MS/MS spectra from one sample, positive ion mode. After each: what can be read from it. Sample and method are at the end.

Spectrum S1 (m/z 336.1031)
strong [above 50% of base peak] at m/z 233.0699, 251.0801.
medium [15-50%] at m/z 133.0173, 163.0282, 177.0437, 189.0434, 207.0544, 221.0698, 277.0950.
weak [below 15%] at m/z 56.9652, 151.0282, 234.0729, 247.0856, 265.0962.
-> No confident match or formula. Elutes at 1.8 min.

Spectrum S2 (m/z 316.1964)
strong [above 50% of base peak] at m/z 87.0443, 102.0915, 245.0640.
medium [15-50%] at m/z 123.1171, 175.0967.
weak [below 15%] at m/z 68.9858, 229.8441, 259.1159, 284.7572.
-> Composition C12H30NO8+; not identified further. This ion alone may not settle the call. Elutes at 2.0 min.
Fragment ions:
- 87.0443 C4H7O2+
- 102.0915 C5H12NO+
- 123.1171 C9H15+ loss of C3H15NO8

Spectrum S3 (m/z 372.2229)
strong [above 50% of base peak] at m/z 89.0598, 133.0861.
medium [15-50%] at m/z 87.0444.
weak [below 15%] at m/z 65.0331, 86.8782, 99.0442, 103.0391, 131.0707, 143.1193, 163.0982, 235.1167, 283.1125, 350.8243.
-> C15H34NO9+; most likely C15H30O9 as [M+NH4]+. No structure assigned. Elutes at 2.0 min.
Fragment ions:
- 87.0444 C4H7O2+
- 89.0598 C4H9O2+
- 99.0442 C5H7O2+
- 103.0391 C4H7O3+
- 131.0707 C6H11O3+
Chance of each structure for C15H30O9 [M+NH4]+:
- O=C(O)CCOCCOCCOCCOCCOCCOCCO: 0.23
- COC(=O)COCCOCCOCCOCCOCCOCCO: 0.10
- none of these: 0.67

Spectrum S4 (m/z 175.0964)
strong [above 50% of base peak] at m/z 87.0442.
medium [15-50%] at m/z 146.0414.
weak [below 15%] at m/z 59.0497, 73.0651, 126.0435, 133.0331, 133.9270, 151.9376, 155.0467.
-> C8H15O4+; most likely C8H14O4 as [M+H]+. No structure assigned. Elutes at 2.0 min.
Fragment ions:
- 59.0497 C3H7O+ loss of C5H8O3
- 87.0442 C4H7O2+ loss of C4H8O2
Chance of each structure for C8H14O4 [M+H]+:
- Fructone, CCOC(=O)CC1(C)OCCO1: 0.25
- 1,4-dioxan-2-yl 2-methylpropanoate, CC(C)C(=O)OC1COCCO1: 0.03
- none of these: 0.72

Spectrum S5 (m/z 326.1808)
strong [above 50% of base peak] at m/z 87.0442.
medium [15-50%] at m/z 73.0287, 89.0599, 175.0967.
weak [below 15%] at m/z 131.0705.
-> Composition C13H28NO8+; not identified further. Class: Carboxylic acids and derivatives. Elutes at 2.1 min.
Fragment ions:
- 73.0287 C3H5O2+
- 87.0442 C4H7O2+
- 89.0599 C4H9O2+
- 131.0705 C6H11O3+ loss of C7H17NO5
- 175.0967 C8H15O4+ loss of C5H13NO4

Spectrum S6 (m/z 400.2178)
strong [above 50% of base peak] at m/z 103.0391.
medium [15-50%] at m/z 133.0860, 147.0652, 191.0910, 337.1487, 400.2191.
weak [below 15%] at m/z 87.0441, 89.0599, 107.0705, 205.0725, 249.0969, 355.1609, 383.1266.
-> C16H34NO10+; most likely C16H30O10 as [M+NH4]+. No structure assigned. Elutes at 2.1 min.
Fragment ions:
- 87.0441 C4H7O2+
- 89.0599 C4H9O2+
- 103.0391 C4H7O3+
- 107.0705 C4H11O3+
- 147.0652 C6H11O4+
- 191.0910 C8H15O5+
- 337.1487 C14H25O9+ loss of C2H9NO
- 355.1609 C14H27O10+ loss of C2H7N
- 400.2191 precursor

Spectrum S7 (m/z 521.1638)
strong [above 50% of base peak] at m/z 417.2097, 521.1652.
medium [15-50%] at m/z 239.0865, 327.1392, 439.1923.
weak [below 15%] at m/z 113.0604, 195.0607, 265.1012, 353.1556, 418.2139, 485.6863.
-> Unassigned. Elutes at 2.2 min.

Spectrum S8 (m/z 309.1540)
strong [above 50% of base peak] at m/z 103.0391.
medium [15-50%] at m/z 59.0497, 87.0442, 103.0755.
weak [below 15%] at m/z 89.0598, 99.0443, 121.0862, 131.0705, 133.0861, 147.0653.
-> Best ion formula, uncertain: C13H25O8+. Elutes at 2.3 min.
Fragment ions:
- 59.0497 C3H7O+
- 87.0442 C4H7O2+
- 89.0598 C4H9O2+
- 99.0443 C5H7O2+
- 103.0391 C4H7O3+
- 103.0755 C5H11O2+
- 147.0653 C6H11O4+ loss of C7H14O4

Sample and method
MS platform: Q Exactive
Sample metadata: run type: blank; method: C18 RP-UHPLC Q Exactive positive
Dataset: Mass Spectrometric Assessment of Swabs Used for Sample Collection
Tags: Swab, metabolomics, GNPS, feces
